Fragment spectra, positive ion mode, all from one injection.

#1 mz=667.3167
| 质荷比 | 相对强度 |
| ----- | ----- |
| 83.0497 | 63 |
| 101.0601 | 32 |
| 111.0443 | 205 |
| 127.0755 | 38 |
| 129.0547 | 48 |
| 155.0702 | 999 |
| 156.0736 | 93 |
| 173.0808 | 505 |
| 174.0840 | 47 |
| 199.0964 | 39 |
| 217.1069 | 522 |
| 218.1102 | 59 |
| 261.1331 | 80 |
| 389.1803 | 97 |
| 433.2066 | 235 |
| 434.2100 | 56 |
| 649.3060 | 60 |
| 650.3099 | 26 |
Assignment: Likely formula C30H50O16 ([M+H]+, ion C30H51O16+). RT = 4.1 min.
Assigned peaks: 83.0497 C5H7O+; 111.0443 C6H7O2+; 129.0547 C6H9O3+; 217.1069 C10H17O5+; 261.1331 C12H21O6+; 389.1803 C18H29O9+; 433.2066 C20H33O10+; 649.3060 C30H49O15+ (loss of H2O)

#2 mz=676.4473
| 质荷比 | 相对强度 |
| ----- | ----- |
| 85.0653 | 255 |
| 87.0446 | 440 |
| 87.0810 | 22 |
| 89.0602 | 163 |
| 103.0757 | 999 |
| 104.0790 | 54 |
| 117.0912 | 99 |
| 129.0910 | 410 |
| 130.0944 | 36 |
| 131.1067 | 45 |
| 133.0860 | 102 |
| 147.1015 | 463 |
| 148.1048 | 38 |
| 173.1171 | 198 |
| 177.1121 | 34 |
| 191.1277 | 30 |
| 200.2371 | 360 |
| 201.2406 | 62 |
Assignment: The ion is C31H66NO14+. RT = 4.1 min.
Assigned peaks: 85.0653 C5H9O+; 87.0446 C4H7O2+; 89.0602 C4H9O2+; 103.0757 C5H11O2+; 117.0912 C6H13O2+; 129.0910 C7H13O2+; 131.1067 C7H15O2+; 147.1015 C7H15O3+; 173.1171 C9H17O3+; 200.2371 C13H30N+

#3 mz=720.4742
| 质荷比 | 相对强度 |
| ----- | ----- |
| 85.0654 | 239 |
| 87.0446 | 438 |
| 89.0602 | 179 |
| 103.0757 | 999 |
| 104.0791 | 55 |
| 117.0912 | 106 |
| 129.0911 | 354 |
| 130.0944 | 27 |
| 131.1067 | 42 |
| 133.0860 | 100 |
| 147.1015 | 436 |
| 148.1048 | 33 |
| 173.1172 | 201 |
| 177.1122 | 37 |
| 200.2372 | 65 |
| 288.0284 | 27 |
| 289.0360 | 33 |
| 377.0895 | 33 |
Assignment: Likely formula C33H66O15 ([M+NH4]+, ion C33H70NO15+). RT = 4.2 min.
Assigned peaks: 85.0654 C5H9O+; 87.0446 C4H7O2+; 89.0602 C4H9O2+; 103.0757 C5H11O2+; 117.0912 C6H13O2+; 129.0911 C7H13O2+; 131.1067 C7H15O2+; 147.1015 C7H15O3+; 173.1172 C9H17O3+; 200.2372 C13H30N+

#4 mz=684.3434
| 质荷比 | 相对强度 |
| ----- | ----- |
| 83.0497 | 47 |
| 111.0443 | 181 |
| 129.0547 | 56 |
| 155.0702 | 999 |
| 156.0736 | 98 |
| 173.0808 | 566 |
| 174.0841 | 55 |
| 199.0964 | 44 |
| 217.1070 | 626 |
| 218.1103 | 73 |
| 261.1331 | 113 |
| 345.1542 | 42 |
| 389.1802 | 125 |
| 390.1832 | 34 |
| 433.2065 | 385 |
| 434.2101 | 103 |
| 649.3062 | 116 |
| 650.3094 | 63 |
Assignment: Likely formula C30H50O16 ([M+NH4]+, ion C30H54NO16+). RT = 4.2 min.
Assigned peaks: 83.0497 C5H7O+; 111.0443 C6H7O2+; 129.0547 C6H9O3+; 199.0964 C10H15O4+; 217.1070 C10H17O5+; 261.1331 C12H21O6+; 345.1542 C16H25O8+; 389.1802 C18H29O9+; 433.2065 C20H33O10+; 649.3062 C30H49O15+ (loss of H2O + NH3); 650.3094 C29H48NO15+ (loss of CH6O)

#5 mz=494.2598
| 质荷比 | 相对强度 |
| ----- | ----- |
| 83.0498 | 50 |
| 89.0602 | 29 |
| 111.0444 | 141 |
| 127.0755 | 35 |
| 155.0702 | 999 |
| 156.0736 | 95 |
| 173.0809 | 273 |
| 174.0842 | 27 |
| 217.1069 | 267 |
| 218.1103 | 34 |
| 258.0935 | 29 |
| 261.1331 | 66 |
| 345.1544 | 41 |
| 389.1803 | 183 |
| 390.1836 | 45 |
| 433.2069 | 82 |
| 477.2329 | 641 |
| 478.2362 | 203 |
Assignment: Likely formula C22H36O11 ([M+NH4]+, ion C22H40NO11+). RT = 4.2 min.
Assigned peaks: 83.0498 C5H7O+; 111.0444 C6H7O2+; 217.1069 C10H17O5+; 261.1331 C12H21O6+; 345.1544 C16H25O8+; 389.1803 C18H29O9+; 433.2069 C20H33O10+ (loss of C2H7NO); 477.2329 C22H37O11+ (loss of NH3)

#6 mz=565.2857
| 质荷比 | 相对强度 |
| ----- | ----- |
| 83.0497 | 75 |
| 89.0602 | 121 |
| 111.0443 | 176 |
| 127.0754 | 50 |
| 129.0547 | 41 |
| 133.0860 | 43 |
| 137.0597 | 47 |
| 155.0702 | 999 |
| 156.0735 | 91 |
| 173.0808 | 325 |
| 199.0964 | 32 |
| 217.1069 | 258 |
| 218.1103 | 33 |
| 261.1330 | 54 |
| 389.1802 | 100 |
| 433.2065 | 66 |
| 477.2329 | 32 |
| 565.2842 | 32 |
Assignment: Likely formula C26H44O13 ([M+H]+, ion C26H45O13+). RT = 4.2 min.
Assigned peaks: 83.0497 C5H7O+; 89.0602 C4H9O2+; 111.0443 C6H7O2+; 127.0754 C7H11O2+; 129.0547 C6H9O3+; 137.0597 C8H9O2+; 217.1069 C10H17O5+; 261.1330 C12H21O6+; 389.1802 C18H29O9+; 433.2065 C20H33O10+; 565.2842 C26H45O13+ precursor

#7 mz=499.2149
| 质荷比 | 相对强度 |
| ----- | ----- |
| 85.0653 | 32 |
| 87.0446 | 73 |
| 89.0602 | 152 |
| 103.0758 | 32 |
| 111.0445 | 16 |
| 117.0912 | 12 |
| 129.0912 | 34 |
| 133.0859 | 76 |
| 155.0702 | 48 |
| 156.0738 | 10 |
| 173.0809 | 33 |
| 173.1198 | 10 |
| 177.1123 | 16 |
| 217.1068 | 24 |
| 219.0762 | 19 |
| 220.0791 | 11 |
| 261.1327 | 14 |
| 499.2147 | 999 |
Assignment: Likely formula C22H36O11 ([M+Na]+, ion C22H36NaO11+). Another ion of the same compound would help confirm this. RT = 4.2 min.
Assigned peaks: 85.0653 C5H9O+; 87.0446 C4H7O2+; 89.0602 C4H9O2+; 103.0758 C5H11O2+; 111.0445 C6H7O2+; 117.0912 C6H13O2+; 129.0912 C7H13O2+; 177.1123 C8H17O4+; 499.2147 C22H36NaO11+ precursor

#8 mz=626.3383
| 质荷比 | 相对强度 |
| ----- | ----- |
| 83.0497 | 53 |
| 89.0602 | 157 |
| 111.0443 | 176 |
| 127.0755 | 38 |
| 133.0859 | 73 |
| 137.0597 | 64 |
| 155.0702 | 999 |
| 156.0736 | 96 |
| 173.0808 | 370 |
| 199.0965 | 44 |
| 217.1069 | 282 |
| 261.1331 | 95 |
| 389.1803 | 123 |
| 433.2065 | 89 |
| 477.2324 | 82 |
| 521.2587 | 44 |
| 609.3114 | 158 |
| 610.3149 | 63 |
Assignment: Likely formula C28H48O14 ([M+NH4]+, ion C28H52NO14+). RT = 4.2 min.
Assigned peaks: 83.0497 C5H7O+; 89.0602 C4H9O2+; 111.0443 C6H7O2+; 137.0597 C8H9O2+; 199.0965 C10H15O4+; 217.1069 C10H17O5+; 261.1331 C12H21O6+; 389.1803 C18H29O9+; 433.2065 C20H33O10+; 477.2324 C22H37O11+; 521.2587 C24H41O12+; 609.3114 C28H49O14+ (loss of NH3)

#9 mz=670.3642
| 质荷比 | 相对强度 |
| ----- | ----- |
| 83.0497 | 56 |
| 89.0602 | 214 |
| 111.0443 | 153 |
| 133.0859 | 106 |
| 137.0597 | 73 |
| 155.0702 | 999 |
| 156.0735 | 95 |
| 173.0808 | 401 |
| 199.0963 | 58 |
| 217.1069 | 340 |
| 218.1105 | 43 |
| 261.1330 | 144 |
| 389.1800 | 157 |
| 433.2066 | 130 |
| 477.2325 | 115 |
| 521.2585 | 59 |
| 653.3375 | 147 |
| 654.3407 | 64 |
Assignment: Likely formula C30H52O15 ([M+NH4]+, ion C30H56NO15+). RT = 4.3 min.
Assigned peaks: 83.0497 C5H7O+; 89.0602 C4H9O2+; 111.0443 C6H7O2+; 137.0597 C8H9O2+; 199.0963 C10H15O4+; 217.1069 C10H17O5+; 261.1330 C12H21O6+; 389.1800 C18H29O9+; 433.2066 C20H33O10+; 477.2325 C22H37O11+; 521.2585 C24H41O12+; 653.3375 C30H53O15+ (loss of NH3)

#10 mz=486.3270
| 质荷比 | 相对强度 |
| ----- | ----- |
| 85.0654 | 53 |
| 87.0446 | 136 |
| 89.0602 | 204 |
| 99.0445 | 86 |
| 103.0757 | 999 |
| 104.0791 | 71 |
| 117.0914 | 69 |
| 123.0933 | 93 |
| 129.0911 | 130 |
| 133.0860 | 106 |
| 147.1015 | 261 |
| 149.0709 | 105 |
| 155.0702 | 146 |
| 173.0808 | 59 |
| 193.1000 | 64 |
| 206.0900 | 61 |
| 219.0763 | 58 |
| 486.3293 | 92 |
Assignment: Likely formula C22H44O10 ([M+NH4]+, ion C22H48NO10+). RT = 4.4 min.
Assigned peaks: 85.0654 C5H9O+; 87.0446 C4H7O2+; 89.0602 C4H9O2+; 99.0445 C5H7O2+; 103.0757 C5H11O2+; 117.0914 C6H13O2+; 129.0911 C7H13O2+; 147.1015 C7H15O3+; 193.1000 C15H13+; 486.3293 C22H48NO10+ precursor

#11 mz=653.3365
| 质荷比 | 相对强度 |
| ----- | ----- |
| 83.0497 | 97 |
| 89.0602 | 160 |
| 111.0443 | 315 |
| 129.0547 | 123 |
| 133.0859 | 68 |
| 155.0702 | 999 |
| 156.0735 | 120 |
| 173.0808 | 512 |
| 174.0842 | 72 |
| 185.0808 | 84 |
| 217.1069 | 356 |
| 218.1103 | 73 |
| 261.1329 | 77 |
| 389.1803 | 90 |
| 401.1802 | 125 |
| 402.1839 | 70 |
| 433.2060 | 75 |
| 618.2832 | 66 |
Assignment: The ion is C30H53O15+. RT = 4.4 min.
Assigned peaks: 83.0497 C5H7O+; 89.0602 C4H9O2+; 111.0443 C6H7O2+; 129.0547 C6H9O3+; 185.0808 C9H13O4+; 217.1069 C10H17O5+; 261.1329 C12H21O6+; 389.1803 C18H29O9+; 401.1802 C19H29O9+; 433.2060 C20H33O10+

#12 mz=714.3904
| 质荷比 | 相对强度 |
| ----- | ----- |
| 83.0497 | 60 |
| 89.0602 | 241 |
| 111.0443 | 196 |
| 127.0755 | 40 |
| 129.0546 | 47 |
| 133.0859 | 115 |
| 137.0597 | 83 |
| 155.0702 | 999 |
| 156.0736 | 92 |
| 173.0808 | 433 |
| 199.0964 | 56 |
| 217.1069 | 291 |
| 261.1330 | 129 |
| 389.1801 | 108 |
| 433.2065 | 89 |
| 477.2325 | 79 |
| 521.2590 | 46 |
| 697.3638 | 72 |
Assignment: Likely formula C32H56O16 ([M+NH4]+, ion C32H60NO16+). RT = 4.4 min.
Assigned peaks: 83.0497 C5H7O+; 89.0602 C4H9O2+; 111.0443 C6H7O2+; 127.0755 C7H11O2+; 129.0546 C6H9O3+; 137.0597 C8H9O2+; 199.0964 C10H15O4+; 217.1069 C10H17O5+; 261.1330 C12H21O6+; 389.1801 C18H29O9+; 433.2065 C20H33O10+; 477.2325 C22H37O11+; 521.2590 C24H41O12+; 697.3638 C32H57O16+ (loss of NH3)

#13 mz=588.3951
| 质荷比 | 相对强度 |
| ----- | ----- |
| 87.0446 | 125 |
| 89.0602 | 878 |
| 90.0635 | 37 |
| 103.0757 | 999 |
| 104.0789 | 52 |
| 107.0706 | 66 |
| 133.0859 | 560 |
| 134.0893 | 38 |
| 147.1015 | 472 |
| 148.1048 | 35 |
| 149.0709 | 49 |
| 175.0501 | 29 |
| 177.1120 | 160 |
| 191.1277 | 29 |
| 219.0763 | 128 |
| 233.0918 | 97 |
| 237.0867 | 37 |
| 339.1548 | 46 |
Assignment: Likely formula C27H54O12 ([M+NH4]+, ion C27H58NO12+). RT = 4.5 min.
Assigned peaks: 87.0446 C4H7O2+; 89.0602 C4H9O2+; 103.0757 C5H11O2+; 107.0706 C4H11O3+; 147.1015 C7H15O3+; 177.1120 C8H17O4+

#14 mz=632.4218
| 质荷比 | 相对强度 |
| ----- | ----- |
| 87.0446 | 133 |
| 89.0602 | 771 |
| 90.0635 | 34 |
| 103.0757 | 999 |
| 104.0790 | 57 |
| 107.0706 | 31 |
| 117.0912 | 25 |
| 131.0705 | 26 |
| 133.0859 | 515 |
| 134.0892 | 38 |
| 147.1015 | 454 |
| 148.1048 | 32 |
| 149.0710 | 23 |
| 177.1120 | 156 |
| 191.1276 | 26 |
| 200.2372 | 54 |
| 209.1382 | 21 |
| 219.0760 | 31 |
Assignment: The ion is C29H62NO13+. RT = 4.5 min.
Assigned peaks: 87.0446 C4H7O2+; 89.0602 C4H9O2+; 103.0757 C5H11O2+; 147.1015 C7H15O3+; 177.1120 C8H17O4+; 200.2372 C13H30N+

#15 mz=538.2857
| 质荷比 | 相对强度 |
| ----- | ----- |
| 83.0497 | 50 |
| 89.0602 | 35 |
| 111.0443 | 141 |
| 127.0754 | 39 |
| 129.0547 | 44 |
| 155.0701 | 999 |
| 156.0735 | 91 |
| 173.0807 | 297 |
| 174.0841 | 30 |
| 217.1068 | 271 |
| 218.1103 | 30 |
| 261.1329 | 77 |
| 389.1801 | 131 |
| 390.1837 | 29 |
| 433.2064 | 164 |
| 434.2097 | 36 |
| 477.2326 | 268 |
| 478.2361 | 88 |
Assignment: Likely formula C24H40O12 ([M+NH4]+, ion C24H44NO12+). RT = 4.5 min.
Assigned peaks: 83.0497 C5H7O+; 111.0443 C6H7O2+; 129.0547 C6H9O3+; 217.1068 C10H17O5+; 261.1329 C12H21O6+; 389.1801 C18H29O9+; 433.2064 C20H33O10+; 477.2326 C22H37O11+ (loss of C2H7NO)

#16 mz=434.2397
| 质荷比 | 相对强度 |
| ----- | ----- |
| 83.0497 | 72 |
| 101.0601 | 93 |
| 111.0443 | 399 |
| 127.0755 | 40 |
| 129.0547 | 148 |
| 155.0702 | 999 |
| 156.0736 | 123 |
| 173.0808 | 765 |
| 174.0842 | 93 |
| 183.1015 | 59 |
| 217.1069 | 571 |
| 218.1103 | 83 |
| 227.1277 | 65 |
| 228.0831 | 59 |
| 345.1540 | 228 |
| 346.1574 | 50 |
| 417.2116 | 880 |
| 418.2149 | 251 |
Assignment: Likely formula C20H32O9 ([M+NH4]+, ion C20H36NO9+). RT = 4.6 min.
Assigned peaks: 83.0497 C5H7O+; 101.0601 C5H9O2+; 111.0443 C6H7O2+; 129.0547 C6H9O3+; 183.1015 C10H15O3+; 217.1069 C10H17O5+; 227.1277 C12H19O4+; 228.0831 C17H10N+; 345.1540 C16H25O8+ (loss of C4H11NO); 417.2116 C20H33O9+ (loss of NH3)
Candidates for C20H32O9 [M+NH4]+, with the chance of each: O=C1CCCCC(=O)OCCOCCOC(=O)CCCCC(=O)OCCCCO1 (in silico): 15%; none of these: 85%

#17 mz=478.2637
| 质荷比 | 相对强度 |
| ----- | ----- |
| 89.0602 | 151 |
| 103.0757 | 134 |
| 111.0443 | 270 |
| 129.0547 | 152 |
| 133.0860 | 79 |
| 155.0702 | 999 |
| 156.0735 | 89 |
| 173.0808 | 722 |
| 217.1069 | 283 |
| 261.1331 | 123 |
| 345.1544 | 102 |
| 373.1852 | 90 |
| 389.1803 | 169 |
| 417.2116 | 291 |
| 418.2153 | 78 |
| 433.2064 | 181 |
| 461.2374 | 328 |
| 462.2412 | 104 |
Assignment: Likely formula C22H36O10 ([M+NH4]+, ion C22H40NO10+). RT = 4.7 min.
Assigned peaks: 89.0602 C4H9O2+; 103.0757 C5H11O2+; 111.0443 C6H7O2+; 129.0547 C6H9O3+; 217.1069 C10H17O5+; 261.1331 C12H21O6+; 345.1544 C16H25O8+; 373.1852 C18H29O8+; 389.1803 C18H29O9+ (loss of C4H11NO); 417.2116 C20H33O9+ (loss of C2H7NO); 433.2064 C20H33O10+ (loss of C2H7N); 461.2374 C22H37O10+ (loss of NH3)

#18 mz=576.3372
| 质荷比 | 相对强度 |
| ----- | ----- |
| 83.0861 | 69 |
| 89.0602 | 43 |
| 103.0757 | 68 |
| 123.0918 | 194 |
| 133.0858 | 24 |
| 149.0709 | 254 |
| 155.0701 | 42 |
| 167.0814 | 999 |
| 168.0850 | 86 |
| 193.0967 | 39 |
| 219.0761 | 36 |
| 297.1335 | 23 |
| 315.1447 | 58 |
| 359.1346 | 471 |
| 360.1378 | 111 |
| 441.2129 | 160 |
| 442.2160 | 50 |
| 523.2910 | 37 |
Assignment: No confident match or formula. RT = 4.7 min

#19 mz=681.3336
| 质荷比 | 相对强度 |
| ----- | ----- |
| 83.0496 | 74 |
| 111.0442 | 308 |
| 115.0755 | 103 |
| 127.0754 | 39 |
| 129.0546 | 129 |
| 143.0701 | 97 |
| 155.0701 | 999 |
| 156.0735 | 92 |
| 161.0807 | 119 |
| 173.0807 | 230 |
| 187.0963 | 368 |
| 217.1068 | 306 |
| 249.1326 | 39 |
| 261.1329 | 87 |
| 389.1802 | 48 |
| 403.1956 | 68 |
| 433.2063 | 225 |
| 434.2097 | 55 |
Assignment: Likely formula C31H52O16 ([M+H]+, ion C31H53O16+). RT = 4.7 min.
Assigned peaks: 83.0496 C5H7O+; 111.0442 C6H7O2+; 115.0755 C6H11O2+; 129.0546 C6H9O3+; 143.0701 C7H11O3+; 161.0807 C7H13O4+; 187.0963 C9H15O4+; 217.1068 C10H17O5+; 261.1329 C12H21O6+; 389.1802 C18H29O9+; 403.1956 C19H31O9+; 433.2063 C20H33O10+

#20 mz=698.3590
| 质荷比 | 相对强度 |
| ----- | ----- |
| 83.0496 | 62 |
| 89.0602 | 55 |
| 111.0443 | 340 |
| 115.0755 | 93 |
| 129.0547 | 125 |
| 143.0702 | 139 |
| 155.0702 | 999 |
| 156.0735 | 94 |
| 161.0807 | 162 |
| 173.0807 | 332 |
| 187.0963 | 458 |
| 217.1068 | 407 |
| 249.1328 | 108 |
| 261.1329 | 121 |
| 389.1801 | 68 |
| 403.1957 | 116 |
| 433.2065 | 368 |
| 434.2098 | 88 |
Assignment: Likely formula C31H52O16 ([M+NH4]+, ion C31H56NO16+). RT = 4.7 min.
Assigned peaks: 83.0496 C5H7O+; 89.0602 C4H9O2+; 111.0443 C6H7O2+; 115.0755 C6H11O2+; 129.0547 C6H9O3+; 143.0702 C7H11O3+; 161.0807 C7H13O4+; 187.0963 C9H15O4+; 217.1068 C10H17O5+; 249.1328 C11H21O6+; 261.1329 C12H21O6+; 389.1801 C18H29O9+; 403.1957 C19H31O9+; 433.2065 C20H33O10+

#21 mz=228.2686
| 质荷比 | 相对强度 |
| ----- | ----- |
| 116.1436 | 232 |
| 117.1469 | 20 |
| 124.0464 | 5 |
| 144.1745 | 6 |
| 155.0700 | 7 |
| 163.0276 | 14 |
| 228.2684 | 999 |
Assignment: The ion is C15H34N+. Class: Organonitrogen compounds. RT = 4.7 min.
Assigned peaks: 116.1436 C7H18N+; 228.2684 C15H34N+ precursor

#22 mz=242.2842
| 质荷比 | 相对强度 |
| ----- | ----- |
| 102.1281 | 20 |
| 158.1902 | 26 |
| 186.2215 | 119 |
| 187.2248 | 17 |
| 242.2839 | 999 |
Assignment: The ion is C16H36N+. RT = 4.8 min.
Assigned peaks: 102.1281 C6H16N+; 158.1902 C10H24N+ (loss of C6H12); 186.2215 C12H28N+ (loss of C4H8); 242.2839 C16H36N+ precursor

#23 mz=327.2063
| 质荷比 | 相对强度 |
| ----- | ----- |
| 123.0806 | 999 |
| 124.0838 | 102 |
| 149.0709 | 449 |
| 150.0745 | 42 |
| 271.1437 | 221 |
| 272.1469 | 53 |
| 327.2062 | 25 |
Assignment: Likely formula C20H26N2O2 ([M+H]+, ion C20H27N2O2+). RT = 4.9 min.
Assigned peaks: 123.0806 C8H11O+; 149.0709 C8H9N2O+; 271.1437 C16H19N2O2+ (loss of C4H8); 327.2062 C20H27N2O2+ precursor

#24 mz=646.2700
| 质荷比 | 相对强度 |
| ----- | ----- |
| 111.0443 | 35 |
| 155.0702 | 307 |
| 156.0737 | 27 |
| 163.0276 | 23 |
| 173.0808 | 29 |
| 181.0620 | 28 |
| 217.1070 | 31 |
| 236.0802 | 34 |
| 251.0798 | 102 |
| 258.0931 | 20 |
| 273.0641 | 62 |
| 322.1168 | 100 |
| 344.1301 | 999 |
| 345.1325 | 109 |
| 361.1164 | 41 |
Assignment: Not annotated. RT = 4.9 min

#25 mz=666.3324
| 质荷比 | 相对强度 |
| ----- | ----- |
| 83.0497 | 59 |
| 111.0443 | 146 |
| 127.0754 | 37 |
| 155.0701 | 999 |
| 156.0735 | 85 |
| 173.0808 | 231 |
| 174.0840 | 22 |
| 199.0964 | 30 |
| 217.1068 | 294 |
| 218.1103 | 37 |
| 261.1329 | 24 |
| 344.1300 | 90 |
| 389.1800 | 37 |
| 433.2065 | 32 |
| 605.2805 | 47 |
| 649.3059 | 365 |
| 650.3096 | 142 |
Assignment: Likely formula C30H48O15 ([M+NH4]+, ion C30H52NO15+). RT = 5.0 min.
Assigned peaks: 83.0497 C5H7O+; 111.0443 C6H7O2+; 217.1068 C10H17O5+; 344.1300 C22H18NO3+; 605.2805 C28H45O14+ (loss of C2H7NO); 649.3059 C30H49O15+ (loss of NH3)
Candidates for C30H48O15 [M+NH4]+, with the chance of each: O=C1CCCCC(=O)OCCOCCOC(=O)CCCCC(=O)OCCOCCOC(=O)CCCCC(=O)OCCOCCO1 (in silico): 21%; none of these: 79%

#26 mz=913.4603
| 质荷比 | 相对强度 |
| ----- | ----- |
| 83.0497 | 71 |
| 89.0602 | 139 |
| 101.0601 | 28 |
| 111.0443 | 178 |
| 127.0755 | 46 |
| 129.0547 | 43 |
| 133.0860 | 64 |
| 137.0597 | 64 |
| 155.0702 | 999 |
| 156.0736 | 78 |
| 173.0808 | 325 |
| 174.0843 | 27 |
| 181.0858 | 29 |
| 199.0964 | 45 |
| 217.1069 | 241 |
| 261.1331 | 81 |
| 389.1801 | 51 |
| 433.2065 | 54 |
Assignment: Not annotated. RT = 5.0 min

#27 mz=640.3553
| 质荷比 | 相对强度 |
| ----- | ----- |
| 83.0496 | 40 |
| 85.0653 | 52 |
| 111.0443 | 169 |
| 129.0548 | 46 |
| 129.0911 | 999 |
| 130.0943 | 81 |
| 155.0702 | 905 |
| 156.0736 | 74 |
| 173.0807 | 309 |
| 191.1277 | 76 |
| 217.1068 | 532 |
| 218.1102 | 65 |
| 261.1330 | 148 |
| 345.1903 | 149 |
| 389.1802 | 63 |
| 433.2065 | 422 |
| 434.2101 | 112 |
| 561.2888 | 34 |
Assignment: Likely formula C29H50O14 ([M+NH4]+, ion C29H54NO14+). RT = 5.1 min.
Assigned peaks: 83.0496 C5H7O+; 85.0653 C5H9O+; 111.0443 C6H7O2+; 129.0548 C6H9O3+; 129.0911 C7H13O2+; 191.1277 C9H19O4+; 217.1068 C10H17O5+; 261.1330 C12H21O6+; 345.1903 C17H29O7+; 389.1802 C18H29O9+; 433.2065 C20H33O10+

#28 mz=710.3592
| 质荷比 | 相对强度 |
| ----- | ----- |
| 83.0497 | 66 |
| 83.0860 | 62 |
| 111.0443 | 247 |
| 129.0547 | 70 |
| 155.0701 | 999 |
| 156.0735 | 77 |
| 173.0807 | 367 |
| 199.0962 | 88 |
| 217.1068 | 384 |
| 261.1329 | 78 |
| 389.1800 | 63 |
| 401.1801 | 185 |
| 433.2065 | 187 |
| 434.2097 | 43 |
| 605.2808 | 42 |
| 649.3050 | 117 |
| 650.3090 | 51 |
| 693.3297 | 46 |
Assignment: Likely formula C32H52O16 ([M+NH4]+, ion C32H56NO16+). RT = 5.1 min.
Assigned peaks: 83.0497 C5H7O+; 83.0860 C6H11+; 111.0443 C6H7O2+; 129.0547 C6H9O3+; 199.0962 C10H15O4+; 217.1068 C10H17O5+; 261.1329 C12H21O6+; 401.1801 C19H29O9+; 433.2065 C20H33O10+; 605.2808 C28H45O14+; 649.3050 C30H49O15+ (loss of C2H7NO); 693.3297 C32H53O16+ (loss of NH3)

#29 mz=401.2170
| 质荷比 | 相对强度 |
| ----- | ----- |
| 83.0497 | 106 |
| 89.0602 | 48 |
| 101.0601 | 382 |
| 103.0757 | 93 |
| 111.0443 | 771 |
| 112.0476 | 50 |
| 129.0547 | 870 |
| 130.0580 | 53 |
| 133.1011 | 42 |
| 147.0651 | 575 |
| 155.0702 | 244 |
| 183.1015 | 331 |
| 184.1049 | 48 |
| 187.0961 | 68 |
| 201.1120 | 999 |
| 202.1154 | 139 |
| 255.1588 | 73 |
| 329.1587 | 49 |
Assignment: The ion is C20H33O8+. Class: Carboxylic acids and derivatives. RT = 5.2 min.
Assigned peaks: 83.0497 C5H7O+; 89.0602 C4H9O2+; 101.0601 C5H9O2+; 103.0757 C5H11O2+; 111.0443 C6H7O2+; 129.0547 C6H9O3+; 147.0651 C6H11O4+; 183.1015 C10H15O3+; 187.0961 C9H15O4+; 201.1120 C10H17O4+; 255.1588 C14H23O4+; 329.1587 C16H25O7+ (loss of C4H8O)

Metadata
Sample origin: Homo sapiens
Acquired on: Q Exactive
Study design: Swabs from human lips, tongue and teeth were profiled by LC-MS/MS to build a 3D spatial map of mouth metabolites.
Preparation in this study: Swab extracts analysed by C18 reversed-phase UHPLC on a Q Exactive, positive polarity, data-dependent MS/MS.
Material: mouth swab
Method: C18 RP-UHPLC, Q Exactive, positive mode
Study: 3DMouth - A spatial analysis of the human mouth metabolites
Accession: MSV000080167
